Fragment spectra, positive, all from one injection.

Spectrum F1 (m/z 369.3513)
55.0543 -- 26.2 C4H7+
71.0844 -- 23.4 C5H11+
81.0696 -- 19.1 C6H9+
95.0855 -- 55.1 C7H11+
111.1166 -- 20.9 C8H15+
147.1159 -- 81.7 C11H15+
149.1323 -- 26.6 C11H17+
161.1315 -- 46.8 C12H17+
189.1631 -- 38.9 C14H21+
369.3497 -- 100.0 C27H45+ (precursor)
Result: Ion formula C27H45+; adduct and structure open. Likely class: Steroids and steroid derivatives. (p = 1.00). Observed at 4032 s.

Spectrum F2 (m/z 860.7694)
549.4822 -- 20.2
561.4833 -- 60.7
562.4862 -- 20.1
563.5013 -- 100.0 C36H67O4+
564.5067 -- 13.2
575.4992 -- 51.5 C37H67O4+
587.5027 -- 60.9 C38H67O4+
589.5123 -- 13.4
601.5198 -- 67.0 C39H69O4+
860.7660 -- 92.1 C54H102NO6+ (precursor)
Result: Lipid: TG 51:3 (C54H98O6, [M+NH4]+). Observed at 3988 s.

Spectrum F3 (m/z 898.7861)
261.2193 -- 7.8
263.2354 -- 7.9 C18H31O+
599.5016 -- 99.4 C39H67O4+
600.5052 -- 14.0
601.5179 -- 91.3 C39H69O4+
602.5204 -- 15.8
603.5328 -- 24.3 C39H71O4+
881.7573 -- 31.7 C57H101O6+ loss of NH3
882.7614 -- 7.9
898.7832 -- 100.0 C57H104NO6+ (precursor)
Result: triacylglycerol; TG 54:5; C57H100O6; [M+NH4]+. Observed at 4047 s.

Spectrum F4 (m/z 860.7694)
549.4852 -- 25.6 C35H65O4+
561.4859 -- 85.7 C36H65O4+
562.4869 -- 12.1
563.5036 -- 100.0 C36H67O4+
564.5063 -- 22.1
575.5019 -- 30.0 C37H67O4+
587.5028 -- 49.5 C38H67O4+
589.5140 -- 12.5
601.5162 -- 81.3 C39H69O4+
860.7670 -- 94.8 C54H102NO6+ (precursor)
Result: [M+NH4]+ of TG 51:3, C54H98O6 (rule-based lipid annotation). Observed at 3986 s.

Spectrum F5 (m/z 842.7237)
261.2190 -- 11.9
545.4555 -- 100.0 C35H61O4+
547.4703 -- 91.9 C35H63O4+
548.4762 -- 10.8
571.4718 -- 15.7 C37H63O4+
597.4855 -- 69.5 C39H65O4+
807.6812 -- 10.7 C53H91O5+ loss of H2O + NH3
825.6933 -- 43.0 C53H93O6+ loss of NH3
826.6944 -- 17.6
842.7187 -- 90.4 C53H96NO6+ (precursor)
Result: Level 3: TG 50:5 | C53H92O6 | [M+NH4]+. Sum composition; the individual chains are not resolved. Observed at 4046 s.

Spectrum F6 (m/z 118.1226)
44.0501 -- 100.0 C2H6N+ loss of C4H10O
45.0341 -- 41.6 C2H5O+ loss of C4H11N
46.0652 -- 11.3 C2H8N+ loss of C4H8O
58.0655 -- 26.5 C3H8N+ loss of C3H8O
59.0730 -- 15.5
68.9329 -- 4.3
72.0811 -- 51.2 C4H10N+ loss of C2H6O
74.0960 -- 19.0 C4H12N+ loss of C2H4O
100.1119 -- 73.9 C6H14N+ loss of H2O
118.1225 -- 33.4 C6H16NO+ (precursor)
Result: [M+H]+, C6H15NO, CCN(CC)CCO, N,N-Diethylethanolamine [level 2] No standard was run, so an isomer is possible. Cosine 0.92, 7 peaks. Observed at 3985 s.

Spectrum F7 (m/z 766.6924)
467.4090 -- 87.8 C29H55O4+
468.4111 -- 12.6
493.4237 -- 100.0 C31H57O4+
494.4259 -- 14.2
495.4383 -- 13.4 C31H59O4+
521.4550 -- 26.5 C33H61O4+
549.4895 -- 22.3
577.5175 -- 45.9 C37H69O4+
578.5259 -- 10.7
766.6895 -- 16.3 C47H92NO6+ (precursor)
Result: Level 3: TG 44:1 | C47H88O6 | [M+NH4]+. Sum composition; the individual chains are not resolved. Observed at 3980 s.

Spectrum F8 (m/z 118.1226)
44.0501 -- 100.0 C2H6N+ loss of C4H10O
45.0339 -- 57.6 C2H5O+ loss of C4H11N
46.0658 -- 7.7 C2H8N+ loss of C4H8O
58.0650 -- 29.6 C3H8N+ loss of C3H8O
59.0734 -- 21.4
67.9349 -- 8.2
72.0807 -- 78.6 C4H10N+ loss of C2H6O
74.0964 -- 33.7 C4H12N+ loss of C2H4O
100.1115 -- 33.2 C6H14N+ loss of H2O
118.1220 -- 21.4 C6H16NO+ (precursor)
Result: [M+H]+ of N,N-Diethylethanolamine (C6H15NO); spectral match. CCN(CC)CCO. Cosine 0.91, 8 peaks. Observed at 3987 s.

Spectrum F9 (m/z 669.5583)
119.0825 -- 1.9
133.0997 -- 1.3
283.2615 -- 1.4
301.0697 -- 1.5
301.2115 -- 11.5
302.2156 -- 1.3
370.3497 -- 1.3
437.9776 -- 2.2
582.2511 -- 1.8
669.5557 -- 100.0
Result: No annotation. Observed at 3972 s.

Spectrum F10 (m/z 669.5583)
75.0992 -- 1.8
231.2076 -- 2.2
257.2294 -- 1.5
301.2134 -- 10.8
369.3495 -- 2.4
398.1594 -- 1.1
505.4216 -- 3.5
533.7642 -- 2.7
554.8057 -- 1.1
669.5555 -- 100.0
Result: Unknown. Observed at 4024 s.

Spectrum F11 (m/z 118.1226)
44.0496 -- 100.0 C2H6N+ loss of C4H10O
45.0339 -- 54.0 C2H5O+ loss of C4H11N
58.0650 -- 48.8 C3H8N+ loss of C3H8O
59.0725 -- 18.1
70.0644 -- 7.1 C4H8N+ loss of C2H8O
72.0807 -- 65.6 C4H10N+ loss of C2H6O
72.9372 -- 11.0
74.0958 -- 19.9 C4H12N+ loss of C2H4O
100.1117 -- 60.8 C6H14N+ loss of H2O
118.1235 -- 21.2 C6H16NO+ (precursor)
Result: [M+H]+, C6H15NO, CCN(CC)CCO, N,N-Diethylethanolamine [level 2]. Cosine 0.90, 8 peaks. Observed at 4020 s.

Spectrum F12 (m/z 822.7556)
74.0960 -- 7.1 C4H12N+
521.4545 -- 21.3 C33H61O4+
523.4711 -- 63.3 C33H63O4+
549.4866 -- 100.0 C35H65O4+
550.4885 -- 13.0
551.5016 -- 35.4 C35H67O4+
577.5189 -- 49.6 C37H69O4+
578.5248 -- 7.4
605.5474 -- 9.8 C39H73O4+
822.7510 -- 27.5 C51H100NO6+ (precursor)
Result: [M+NH4]+ of TG 48:1, C51H96O6 (rule-based lipid annotation). Observed at 3989 s.

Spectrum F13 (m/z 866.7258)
203.1740 -- 2.7
285.2430 -- 2.7 C17H33O3+
545.4589 -- 8.4 C38H59NO+•
547.4687 -- 10.2 C35H63O4+
548.4783 -- 3.3 C35H64O4+•
562.4824 -- 2.8 C35H64NO4+
571.4724 -- 4.0 C37H63O4+
621.4905 -- 4.8
849.6993 -- 4.8
866.7234 -- 100.0 C55H96NO6+ (precursor)
Result: Ion formula C55H96NO6+; adduct and structure open. (p = 0.92). Observed at 3999 s.

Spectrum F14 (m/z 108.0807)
41.0383 -- 7.8 C3H5+ loss of C4H5N
65.0385 -- 19.0 C5H5+ loss of C2H5N
66.0467 -- 1.2
67.0538 -- 33.8 C5H7+ loss of C2H3N
80.0492 -- 8.8 C5H6N+ loss of C2H4
91.0525 -- 1.6
92.0484 -- 25.0 C6H6N+ loss of CH4
93.0565 -- 19.3 C6H7N+•
108.0803 -- 100.0 C7H10N+ (precursor)
Result: Putatively 2,6-Dimethylpyridine (C7H9N, [M+H]+): c1cc(C)nc(C)c1. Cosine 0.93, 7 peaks. Observed at 3982 s.

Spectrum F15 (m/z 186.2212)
41.0393 -- 11.1 C3H5+
57.0702 -- 47.8 C4H9+
72.0806 -- 2.6
74.0967 -- 41.0 C4H12N+
84.9375 -- 4.6
85.1002 -- 5.6 C6H13+
110.9619 -- 2.4
130.1584 -- 69.6 C8H20N+ loss of C4H8
154.9620 -- 5.0
186.2209 -- 100.0 C12H28N+ (precursor)
Result: Ion formula C12H28N+; adduct and structure open. Likely class: Organonitrogen compounds. (p = 1.00). Observed at 4031 s.

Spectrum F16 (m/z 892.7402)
81.0690 -- 9.0 C6H9+
91.0541 -- 8.3 C7H7+
261.2180 -- 6.9
595.4678 -- 48.6 C39H63O4+
597.4854 -- 100.0 C39H65O4+
598.4921 -- 14.7 C39H66O4+•
599.4965 -- 10.0
875.7086 -- 46.6 C57H95O6+ loss of NH3
876.7166 -- 6.8
892.7312 -- 98.1 C57H98NO6+ (precursor)
Result: Level 3: TG 54:8 | C57H94O6 | [M+NH4]+. Sum composition; the individual chains are not resolved. Observed at 4009 s.

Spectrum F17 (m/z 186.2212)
41.0394 -- 22.5 C3H5+
57.0703 -- 22.1 C4H9+
67.0537 -- 3.2
74.0962 -- 9.9 C4H12N+
86.0969 -- 2.2 C5H12N+
128.1438 -- 12.2 C8H18N+ loss of C4H10
130.1582 -- 51.6 C8H20N+ loss of C4H8
186.2210 -- 100.0 C12H28N+ (precursor)
Result: Ion formula C12H28N+; adduct and structure open. (p = 1.00). Observed at 4028 s.

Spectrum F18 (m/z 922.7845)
201.1611 -- 31.1
203.1788 -- 17.6 C15H23+
269.2232 -- 22.1
339.2852 -- 19.9
575.5058 -- 35.1 C40H65NO+•
599.5086 -- 22.1
601.5184 -- 60.9 C39H69O4+
603.5325 -- 100.0 C39H71O4+
623.5007 -- 55.6 C41H67O4+
905.7545 -- 42.6 C59H101O6+ loss of NH3
Result: Ion formula C59H104NO6+; adduct and structure open. (p = 1.00). Observed at 4001 s.

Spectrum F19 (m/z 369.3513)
57.0704 -- 27.7 C4H9+
81.0696 -- 44.0 C6H9+
83.0854 -- 30.8 C6H11+
107.0860 -- 28.5 C8H11+
135.1157 -- 51.5 C10H15+
147.1160 -- 100.0 C11H15+
161.1307 -- 37.9
175.1471 -- 30.6 C13H19+
229.1919 -- 35.3
369.3514 -- 93.3 C27H45+ (precursor)
Result: Ion formula C27H45+; adduct and structure open. Likely class: Steroids and steroid derivatives. (p = 1.00). Observed at 3997 s.

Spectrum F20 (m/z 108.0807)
41.0387 -- 9.3 C3H5+ loss of C4H5N
65.0382 -- 10.3 C5H5+ loss of C2H5N
67.0538 -- 21.4 C5H7+ loss of C2H3N
72.9363 -- 2.4
80.0493 -- 7.3 C5H6N+ loss of C2H4
81.0550 -- 2.1
91.0398 -- 4.2
92.0493 -- 16.7 C6H6N+ loss of CH4
93.0561 -- 3.9
108.0798 -- 100.0 C7H10N+ (precursor)
Result: Tentative: 2,6-Dimethylpyridine (C7H9N, [M+H]+), c1ccc(C)nc1C, or a close isomer. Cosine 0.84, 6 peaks. Observed at 4017 s.

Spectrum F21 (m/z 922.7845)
203.1776 -- 18.5
269.2221 -- 17.0
287.2346 -- 28.2
339.2856 -- 22.8
601.5161 -- 100.0 C39H69O4+
602.5208 -- 17.6
603.5350 -- 43.1 C39H71O4+
623.5023 -- 58.6 C41H67O4+
625.5154 -- 28.6 C41H69O4+
905.7467 -- 20.5
Result: Ion formula C59H104NO6+; adduct and structure open. Likely class: Glycerolipids. (p = 1.00). Observed at 3964 s.

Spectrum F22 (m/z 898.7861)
261.2198 -- 3.8
263.2362 -- 4.8 C18H31O+
599.5024 -- 60.5 C39H67O4+
600.5049 -- 7.5
601.5187 -- 100.0 C39H69O4+
602.5214 -- 12.9
603.5338 -- 3.2
881.7581 -- 24.9 C57H101O6+ loss of NH3
882.7617 -- 5.7
898.7854 -- 73.1 C57H104NO6+ (precursor)
Result: Level 3: TG 54:5 | C57H100O6 | [M+NH4]+. Observed at 4012 s.

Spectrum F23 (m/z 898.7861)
261.2202 -- 6.0 C18H29O+
263.2343 -- 6.0
599.5021 -- 88.0 C39H67O4+
600.5055 -- 13.8
601.5170 -- 100.0 C39H69O4+
602.5212 -- 12.0
603.5339 -- 19.4 C39H71O4+
881.7565 -- 32.0 C57H101O6+ loss of NH3
882.7618 -- 6.3
898.7842 -- 99.4 C57H104NO6+ (precursor)
Result: triacylglycerol; TG 54:5; C57H100O6; [M+NH4]+. Observed at 4045 s.

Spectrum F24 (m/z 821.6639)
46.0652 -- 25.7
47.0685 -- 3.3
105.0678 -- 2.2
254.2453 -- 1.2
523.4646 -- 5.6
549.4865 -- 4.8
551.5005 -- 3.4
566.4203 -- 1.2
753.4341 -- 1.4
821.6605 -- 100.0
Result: Not annotated. Observed at 4046 s.

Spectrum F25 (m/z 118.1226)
44.0499 -- 100.0 C2H6N+ loss of C4H10O
45.0336 -- 37.3 C2H5O+ loss of C4H11N
58.0652 -- 23.3 C3H8N+ loss of C3H8O
59.0731 -- 16.6
68.9400 -- 5.3
72.0808 -- 86.4 C4H10N+ loss of C2H6O
74.0962 -- 36.7 C4H12N+ loss of C2H4O
90.0909 -- 8.7
100.1118 -- 84.1 C6H14N+ loss of H2O
118.1221 -- 33.8 C6H16NO+ (precursor)
Result: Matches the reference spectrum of N,N-Diethylethanolamine. Formula C6H15NO, ion [M+H]+, structure CCN(CC)CCO. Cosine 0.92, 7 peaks. Observed at 4018 s.

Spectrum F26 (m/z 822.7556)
521.4551 -- 20.5 C33H61O4+
523.4715 -- 84.4 C33H63O4+
524.4708 -- 9.2
549.4855 -- 100.0 C35H65O4+
550.4874 -- 22.6
551.5031 -- 32.6 C35H67O4+
552.5063 -- 9.2
577.5161 -- 36.5 C37H69O4+
605.5461 -- 6.7 C39H73O4+
822.7512 -- 37.2 C51H100NO6+ (precursor)
Result: triacylglycerol; TG 48:1; C51H96O6; [M+NH4]+. Observed at 3993 s.

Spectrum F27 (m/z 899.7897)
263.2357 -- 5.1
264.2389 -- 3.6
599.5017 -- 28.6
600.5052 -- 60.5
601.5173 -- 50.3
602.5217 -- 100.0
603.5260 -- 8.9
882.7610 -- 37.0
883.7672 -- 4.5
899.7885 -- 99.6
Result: Unassigned. Observed at 3993 s.

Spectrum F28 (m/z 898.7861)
263.2355 -- 6.1 C18H31O+
599.5027 -- 57.3 C39H67O4+
600.5059 -- 7.0
601.5187 -- 100.0 C39H69O4+
602.5224 -- 13.0
881.7576 -- 26.3 C57H101O6+ loss of NH3
882.7613 -- 5.6
898.7854 -- 70.2 C57H104NO6+ (precursor)
Result: triacylglycerol; TG 54:5; C57H100O6; [M+NH4]+. Observed at 3981 s.

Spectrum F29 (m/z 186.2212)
41.0389 -- 4.9 C3H5+
57.0702 -- 40.6 C4H9+
72.0806 -- 3.1 C4H10N+
74.0963 -- 10.7 C4H12N+
82.0641 -- 2.1
108.0822 -- 2.9
128.1452 -- 2.0
130.1590 -- 46.0 C8H20N+ loss of C4H8
186.2208 -- 100.0 C12H28N+ (precursor)
Result: Ion formula C12H28N+; adduct and structure open. (p = 1.00). Observed at 3990 s.

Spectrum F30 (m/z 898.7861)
263.2356 -- 4.6 C18H31O+
599.5020 -- 63.8 C39H67O4+
600.5048 -- 7.0
601.5181 -- 100.0 C39H69O4+
602.5205 -- 13.3
603.5333 -- 4.0 C39H71O4+
881.7571 -- 26.4 C57H101O6+ loss of NH3
882.7600 -- 5.0
898.7844 -- 74.7 C57H104NO6+ (precursor)
Result: Lipid: TG 54:5 (C57H100O6, [M+NH4]+). Observed at 4014 s.

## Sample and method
Species: Homo sapiens
MS platform: 6545 Q-TOF LC/MS
Dataset: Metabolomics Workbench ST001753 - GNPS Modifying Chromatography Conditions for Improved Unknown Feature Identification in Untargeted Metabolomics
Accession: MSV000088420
